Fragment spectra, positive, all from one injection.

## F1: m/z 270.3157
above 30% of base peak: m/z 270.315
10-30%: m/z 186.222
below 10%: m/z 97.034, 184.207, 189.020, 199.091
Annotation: Fragments: 186.222 C12H28N+, 184.207 C12H26N+. Ion formula C18H40N+; adduct and structure open. Class: Organonitrogen compounds. tR 247 s.

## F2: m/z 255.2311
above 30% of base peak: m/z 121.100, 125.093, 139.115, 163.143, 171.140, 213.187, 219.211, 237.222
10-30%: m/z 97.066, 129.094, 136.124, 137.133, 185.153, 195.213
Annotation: Ion formula C16H31O2+; adduct and structure open. tR 310 s.

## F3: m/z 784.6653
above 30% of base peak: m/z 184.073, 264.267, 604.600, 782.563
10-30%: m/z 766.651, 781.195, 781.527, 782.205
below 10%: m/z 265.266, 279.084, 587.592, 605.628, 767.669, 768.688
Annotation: Level 3: HexCer 18:1;O2/22:0 | C46H89NO8 | [M+H]+. Double-bond positions are not determined. tR 405 s.

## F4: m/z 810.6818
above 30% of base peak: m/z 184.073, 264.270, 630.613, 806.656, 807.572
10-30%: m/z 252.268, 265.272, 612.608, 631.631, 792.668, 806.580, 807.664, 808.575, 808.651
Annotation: Peaks explained: 792.668 C48H90NO7+, 630.613 C42H80NO2+, 612.608 C42H78NO+, 264.270 C18H34N+, 252.268 C17H34N+. [M+H]+ of HexCer 18:1;O2/24:1, C48H91NO8 (rule-based lipid annotation). tR 406 s.

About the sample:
Source: Homo sapiens
Instrument: maXis
Preparation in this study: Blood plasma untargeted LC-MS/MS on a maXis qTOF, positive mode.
Clinical group: before antibiotics
Time: 005 min after dosing
Method: LC-MS/MS positive mode maXis
Treatment: probe drugs (omeprazole, dextromethorphan, caffeine, midazolam)
Material: blood plasma
Data set: INN - Drug Metabolism Blood
Tags: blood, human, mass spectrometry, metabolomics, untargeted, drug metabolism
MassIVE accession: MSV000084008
